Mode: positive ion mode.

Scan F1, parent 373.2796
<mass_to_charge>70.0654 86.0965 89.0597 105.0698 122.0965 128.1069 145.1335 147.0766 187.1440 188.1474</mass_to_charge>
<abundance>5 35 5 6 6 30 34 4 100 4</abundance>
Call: The ion is C18H37N4O4+. (p = 1.00). Elutes at 0.7 min.
Peak assignments: 70.0654 C4H8N+; 86.0965 C5H12N+; 105.0698 C8H9+; 122.0965 C8H12N+; 128.1069 C7H14NO+; 145.1335 C7H17N2O+; 147.0766 C5H11N2O3+; 187.1440 C9H19N2O2+

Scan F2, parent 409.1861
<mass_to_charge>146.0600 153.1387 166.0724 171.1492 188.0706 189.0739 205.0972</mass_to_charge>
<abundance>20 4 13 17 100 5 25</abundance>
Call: The ion is C22H25N4O4+. Likely class: Indoles and derivatives. (p = 0.99). Elutes at 0.7 min.
Peak assignments: 146.0600 C9H8NO+; 153.1387 C9H17N2+; 188.0706 C11H10NO2+; 205.0972 C11H13N2O2+
Candidates for C11H12N2O2 [2M+H]+, with the chance of each: Tryptophan, NC(Cc1c[nH]c2ccccc12)C(=O)O, p=30%; not listed, p=70%

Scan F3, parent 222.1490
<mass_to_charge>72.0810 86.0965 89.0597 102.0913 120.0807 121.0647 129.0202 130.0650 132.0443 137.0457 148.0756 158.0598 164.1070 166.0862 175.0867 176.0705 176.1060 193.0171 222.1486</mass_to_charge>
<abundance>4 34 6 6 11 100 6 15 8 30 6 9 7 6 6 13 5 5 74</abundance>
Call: The ion is C13H20NO2+. (p = 0.99). Elutes at 0.8 min.
Peak assignments: 72.0810 C4H10N+; 86.0965 C5H12N+; 102.0913 C5H12NO+; 120.0807 C8H10N+; 121.0647 C8H9O+; 148.0756 C9H10NO+; 164.1070 C10H14NO+; 166.0862 C9H12NO2+; 176.1060 C11H14NO+; 222.1486 C13H20NO2+ (precursor)

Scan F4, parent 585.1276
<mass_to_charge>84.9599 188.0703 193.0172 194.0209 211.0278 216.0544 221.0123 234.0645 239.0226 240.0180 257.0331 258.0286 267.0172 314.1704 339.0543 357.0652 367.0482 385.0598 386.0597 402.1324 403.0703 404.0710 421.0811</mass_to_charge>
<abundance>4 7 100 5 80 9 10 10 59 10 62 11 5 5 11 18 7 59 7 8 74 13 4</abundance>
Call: Unassigned. Elutes at 0.9 min.

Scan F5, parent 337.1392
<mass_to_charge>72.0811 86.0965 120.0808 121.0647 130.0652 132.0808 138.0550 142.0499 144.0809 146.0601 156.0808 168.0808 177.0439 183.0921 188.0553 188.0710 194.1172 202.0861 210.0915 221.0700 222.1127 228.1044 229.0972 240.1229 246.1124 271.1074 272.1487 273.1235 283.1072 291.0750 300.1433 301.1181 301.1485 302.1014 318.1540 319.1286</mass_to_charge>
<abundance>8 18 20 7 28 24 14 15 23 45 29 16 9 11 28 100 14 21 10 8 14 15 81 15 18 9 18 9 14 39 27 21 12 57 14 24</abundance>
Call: C16H21N2O6+; most likely C16H20N2O6 as [M+H]+. No structure assigned. (p = 0.95). Elutes at 1.0 min.
Peak assignments: 72.0811 C4H10N+; 86.0965 C5H12N+; 120.0808 C8H10N+; 121.0647 C8H9O+; 130.0652 C9H8N+; 132.0808 C9H10N+; 138.0550 C7H8NO2+; 142.0499 C6H8NO3+; 144.0809 C10H10N+; 146.0601 C9H8NO+; 156.0808 C11H10N+; 168.0808 C12H10N+; 183.0921 C12H11N2+; 188.0553 C7H10NO5+; 188.0710 C11H10NO2+; 194.1172 C11H16NO2+; 202.0861 C12H12NO2+; 210.0915 C14H12NO+; 221.0700 C14H9N2O+; 222.1127 C12H16NO3+; 229.0972 C13H13N2O2+; 240.1229 C12H18NO4+; 246.1124 C14H16NO3+; 271.1074 C15H15N2O3+; 273.1235 C15H17N2O3+; 283.1072 C16H15N2O3+; 291.0750 C14H13NO6+•; 301.1181 C16H17N2O4+; 302.1014 C16H16NO5+; 319.1286 C16H19N2O5+
Candidates for C16H20N2O6 [M+H]+, with the chance of each: NC(Cc1cn(C2OCC(O)C(O)C2O)c2ccccc12)C(=O)O, p=13%; NC(Cc1cn(C2OC(CO)C(O)C2O)c2ccccc12)C(=O)O (in silico), p=7%; O=C(O)C1Cc2c([nH]c3ccccc23)C(C(O)C(O)C(O)CO)N1, p=3%; not listed, p=77%

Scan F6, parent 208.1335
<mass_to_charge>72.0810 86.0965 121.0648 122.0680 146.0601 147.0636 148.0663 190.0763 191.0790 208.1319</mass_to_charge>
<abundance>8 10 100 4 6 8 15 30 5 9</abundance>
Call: The ion is C12H18NO2+. (p = 0.99). Elutes at 0.9 min.
Peak assignments: 72.0810 C4H10N+; 86.0965 C5H12N+; 121.0648 C8H9O+; 146.0601 C9H8NO+; 208.1319 C12H18NO2+ (precursor)

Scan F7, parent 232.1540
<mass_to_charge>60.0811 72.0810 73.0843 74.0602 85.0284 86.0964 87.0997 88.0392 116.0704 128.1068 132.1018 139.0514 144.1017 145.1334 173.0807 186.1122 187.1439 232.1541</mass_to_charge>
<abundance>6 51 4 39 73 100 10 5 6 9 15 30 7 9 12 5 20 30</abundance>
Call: Level 3: CAR 4:0 | C11H21NO4 | [M+H]+. Elutes at 0.6 min.
Peak assignments: 60.0811 C3H10N+; 72.0810 C4H10N+; 74.0602 C3H8NO+; 85.0284 C4H5O2+; 86.0964 C5H12N+; 88.0392 C3H6NO2+; 116.0704 C5H10NO2+; 128.1068 C7H14NO+; 132.1018 C6H14NO2+; 144.1017 C7H14NO2+; 173.0807 C8H13O4+; 186.1122 C9H16NO3+; 232.1541 C11H22NO4+ (precursor)

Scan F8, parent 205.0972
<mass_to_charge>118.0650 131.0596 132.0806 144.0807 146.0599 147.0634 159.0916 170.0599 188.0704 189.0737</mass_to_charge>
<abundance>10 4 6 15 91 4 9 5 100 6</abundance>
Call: Putatively Tryptophan (C11H12N2O2, [M+H]+): OC(=O)C(N)Cc1c[nH]c2ccccc12 Alternative with the same formula: O=C(O)CNCc1c[nH]c2ccccc12. Elutes at 0.6 min.
Peak assignments: 118.0650 C8H8N+; 132.0806 C9H10N+; 144.0807 C10H10N+; 146.0599 C9H8NO+; 159.0916 C10H11N2+; 170.0599 C11H8NO+; 188.0704 C11H10NO2+

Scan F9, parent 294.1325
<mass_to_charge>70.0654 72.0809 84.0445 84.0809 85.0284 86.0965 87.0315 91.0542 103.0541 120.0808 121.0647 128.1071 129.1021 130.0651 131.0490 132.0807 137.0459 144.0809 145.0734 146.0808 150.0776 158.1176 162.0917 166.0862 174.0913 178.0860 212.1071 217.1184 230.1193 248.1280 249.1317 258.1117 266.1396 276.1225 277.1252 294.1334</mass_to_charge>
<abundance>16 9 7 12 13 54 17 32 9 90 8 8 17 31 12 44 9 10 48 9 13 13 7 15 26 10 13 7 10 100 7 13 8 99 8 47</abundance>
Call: The ion is C15H20NO5+. Likely class: Carboxylic acids and derivatives. (p = 0.99). Elutes at 0.7 min.
Peak assignments: 70.0654 C4H8N+; 72.0809 C4H10N+; 84.0445 C4H6NO+; 84.0809 C5H10N+; 85.0284 C4H5O2+; 86.0965 C5H12N+; 91.0542 C7H7+; 103.0541 C8H7+; 120.0808 C8H10N+; 121.0647 C8H9O+; 128.1071 C7H14NO+; 130.0651 C9H8N+; 131.0490 C9H7O+; 132.0807 C9H10N+; 144.0809 C10H10N+; 146.0808 C6H12NO3+; 158.1176 C8H16NO2+; 162.0917 C10H12NO+; 166.0862 C9H12NO2+; 174.0913 C11H12NO+; 178.0860 C10H12NO2+; 212.1071 C14H14NO+; 248.1280 C14H18NO3+; 258.1117 C15H16NO3+; 266.1396 C14H20NO4+; 276.1225 C15H18NO4+; 294.1334 C15H20NO5+ (precursor)

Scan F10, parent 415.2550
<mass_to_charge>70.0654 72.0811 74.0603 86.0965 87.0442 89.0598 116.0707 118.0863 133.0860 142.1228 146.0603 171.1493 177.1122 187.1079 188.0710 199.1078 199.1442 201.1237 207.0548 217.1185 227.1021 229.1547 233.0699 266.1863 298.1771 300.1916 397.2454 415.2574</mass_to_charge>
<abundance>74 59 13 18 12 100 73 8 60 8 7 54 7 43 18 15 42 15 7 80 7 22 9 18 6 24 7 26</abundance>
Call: C19H35N4O6+; most likely C19H34N4O6 as [M+H]+. No structure assigned. (p = 0.99). Elutes at 0.9 min.
Peak assignments: 70.0654 C4H8N+; 72.0811 C4H10N+; 74.0603 C3H8NO+; 86.0965 C5H12N+; 87.0442 C4H7O2+; 89.0598 C4H9O2+; 116.0707 C5H10NO2+; 118.0863 C5H12NO2+; 142.1228 C8H16NO+; 146.0603 C9H8NO+; 171.1493 C9H19N2O+; 177.1122 C8H17O4+; 187.1079 C8H15N2O3+; 188.0710 C11H10NO2+; 199.1078 C9H15N2O3+; 199.1442 C10H19N2O2+; 201.1237 C9H17N2O3+; 207.0548 C13H7N2O+; 217.1185 C9H17N2O4+; 227.1021 C10H15N2O4+; 229.1547 C11H21N2O3+; 266.1863 C14H24N3O2+; 298.1771 C14H24N3O4+; 300.1916 C14H26N3O4+; 397.2454 C19H33N4O5+; 415.2574 C19H35N4O6+ (precursor)

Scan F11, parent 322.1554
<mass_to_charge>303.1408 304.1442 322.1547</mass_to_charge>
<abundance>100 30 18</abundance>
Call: No annotation. Elutes at 1.0 min.

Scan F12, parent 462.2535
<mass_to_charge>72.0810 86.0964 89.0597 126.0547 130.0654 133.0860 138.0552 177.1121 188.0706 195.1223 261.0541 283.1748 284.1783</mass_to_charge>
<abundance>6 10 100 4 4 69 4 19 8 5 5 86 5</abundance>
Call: C18H40NO12+; most likely C18H36O12 as [M+NH4]+. No structure assigned. Likely class: Organooxygen compounds. (p = 0.97). Elutes at 1.0 min.
Peak assignments: 89.0597 C4H9O2+; 177.1121 C8H17O4+; 188.0706 C11H10NO2+; 195.1223 C8H19O5+; 283.1748 C12H27O7+
Candidates for C18H36O12 [M+NH4]+, with the chance of each: OCCOCCOCCOCCOCCOCCOC1OC(CO)C(O)C(O)C1O (in silico), p=20%; not listed, p=80%

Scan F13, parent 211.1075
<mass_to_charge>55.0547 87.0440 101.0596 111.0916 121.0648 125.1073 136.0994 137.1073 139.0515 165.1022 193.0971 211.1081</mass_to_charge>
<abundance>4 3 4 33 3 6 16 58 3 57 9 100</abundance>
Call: C10H15N2O3+; most likely C10H14N2O3 as [M+H]+. No structure assigned. (p = 0.83). Elutes at 0.7 min.
Peak assignments: 55.0547 C4H7+; 87.0440 C4H7O2+; 101.0596 C5H9O2+; 111.0916 C6H11N2+; 121.0648 C8H9O+; 125.1073 C7H13N2+; 136.0994 C8H12N2+•; 137.1073 C8H13N2+; 165.1022 C9H13N2O+; 193.0971 C10H13N2O2+; 211.1081 C10H15N2O3+ (precursor)

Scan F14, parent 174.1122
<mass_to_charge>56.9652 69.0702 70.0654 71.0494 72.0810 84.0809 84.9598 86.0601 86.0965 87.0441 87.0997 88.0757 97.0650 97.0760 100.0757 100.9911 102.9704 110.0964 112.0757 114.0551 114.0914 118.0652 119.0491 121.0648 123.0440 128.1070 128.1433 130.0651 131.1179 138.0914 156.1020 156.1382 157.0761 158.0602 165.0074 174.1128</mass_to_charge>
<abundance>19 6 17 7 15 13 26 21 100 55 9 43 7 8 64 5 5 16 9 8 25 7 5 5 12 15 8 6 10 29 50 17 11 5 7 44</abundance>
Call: C8H16NO3+; most likely C8H15NO3 as [M+H]+. No structure assigned. (p = 0.85). Elutes at 0.9 min.
Peak assignments: 69.0702 C5H9+; 70.0654 C4H8N+; 71.0494 C4H7O+; 72.0810 C4H10N+; 84.0809 C5H10N+; 86.0601 C4H8NO+; 86.0965 C5H12N+; 87.0441 C4H7O2+; 88.0757 C4H10NO+; 97.0650 C6H9O+; 100.0757 C5H10NO+; 110.0964 C7H12N+; 112.0757 C6H10NO+; 114.0551 C5H8NO2+; 114.0914 C6H12NO+; 121.0648 C8H9O+; 128.1070 C7H14NO+; 138.0914 C8H12NO+; 156.1020 C8H14NO2+; 174.1128 C8H16NO3+ (precursor)

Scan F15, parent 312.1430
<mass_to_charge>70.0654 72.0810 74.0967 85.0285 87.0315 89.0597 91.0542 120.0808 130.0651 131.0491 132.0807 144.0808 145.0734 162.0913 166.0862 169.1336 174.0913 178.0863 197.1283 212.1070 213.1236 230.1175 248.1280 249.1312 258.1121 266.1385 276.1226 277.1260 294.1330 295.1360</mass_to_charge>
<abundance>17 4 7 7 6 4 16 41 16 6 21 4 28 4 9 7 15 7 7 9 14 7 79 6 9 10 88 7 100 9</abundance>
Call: C15H22NO6+; most likely C15H21NO6 as [M+H]+. No structure assigned. (p = 0.98). Elutes at 0.7 min.
Peak assignments: 70.0654 C4H8N+; 72.0810 C4H10N+; 74.0967 C4H12N+; 85.0285 C4H5O2+; 89.0597 C4H9O2+; 91.0542 C7H7+; 120.0808 C8H10N+; 130.0651 C9H8N+; 131.0491 C9H7O+; 132.0807 C9H10N+; 144.0808 C10H10N+; 162.0913 C10H12NO+; 166.0862 C9H12NO2+; 174.0913 C11H12NO+; 178.0863 C10H12NO2+; 212.1070 C14H14NO+; 230.1175 C14H16NO2+; 248.1280 C14H18NO3+; 258.1121 C15H16NO3+; 266.1385 C14H20NO4+; 276.1226 C15H18NO4+; 294.1330 C15H20NO5+
Candidates for C15H21NO6 [M+H]+, with the chance of each: CC1OC(O)(CNC(Cc2ccccc2)C(=O)O)C(O)C1O (in silico), p=13%; not listed, p=87%

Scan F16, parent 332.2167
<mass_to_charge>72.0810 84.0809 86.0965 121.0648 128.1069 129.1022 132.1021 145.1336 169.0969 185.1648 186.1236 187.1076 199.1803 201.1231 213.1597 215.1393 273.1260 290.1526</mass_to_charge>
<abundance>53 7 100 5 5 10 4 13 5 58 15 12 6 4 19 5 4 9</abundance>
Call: C15H30N3O5+; most likely C15H29N3O5 as [M+H]+. No structure assigned. (p = 0.96). Elutes at 0.7 min.
Peak assignments: 72.0810 C4H10N+; 84.0809 C5H10N+; 86.0965 C5H12N+; 121.0648 C8H9O+; 128.1069 C7H14NO+; 129.1022 C6H13N2O+; 132.1021 C6H14NO2+; 145.1336 C7H17N2O+; 169.0969 C8H13N2O2+; 185.1648 C10H21N2O+; 186.1236 C8H16N3O2+; 187.1076 C8H15N2O3+; 199.1803 C11H23N2O+; 201.1231 C9H17N2O3+; 213.1597 C11H21N2O2+; 215.1393 C10H19N2O3+
Candidates for C15H29N3O5 [M+H]+, with the chance of each: Leu-Val-Thr, CC(C)CC(N)C(=O)NC(C(=O)NC(C(=O)O)C(C)O)C(C)C, p=9%; Ile-Val-Thr, CCC(C)C(N)C(=O)NC(C(=O)NC(C(=O)O)C(C)O)C(C)C, p=3%; not listed, p=88%

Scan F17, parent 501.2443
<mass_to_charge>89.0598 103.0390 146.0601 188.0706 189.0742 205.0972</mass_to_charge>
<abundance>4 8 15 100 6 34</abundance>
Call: Not annotated. Elutes at 0.9 min.

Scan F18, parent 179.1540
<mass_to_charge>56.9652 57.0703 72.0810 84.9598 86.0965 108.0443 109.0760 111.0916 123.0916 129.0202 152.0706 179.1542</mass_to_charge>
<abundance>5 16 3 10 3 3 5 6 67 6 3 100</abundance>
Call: The ion is C11H19N2+. (p = 1.00). Elutes at 0.7 min.
Peak assignments: 57.0703 C4H9+; 72.0810 C4H10N+; 86.0965 C5H12N+; 109.0760 C6H9N2+; 111.0916 C6H11N2+; 123.0916 C7H11N2+; 179.1542 C11H19N2+ (precursor)

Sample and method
Organism: Homo sapiens
Instrument: Q Exactive
Study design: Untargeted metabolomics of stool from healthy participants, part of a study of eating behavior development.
Clinical group: healthy
Method: C18 RP-UHPLC, Q Exactive, positive mode
Extract: ethanol-water (9:1)
Material: stool
Study: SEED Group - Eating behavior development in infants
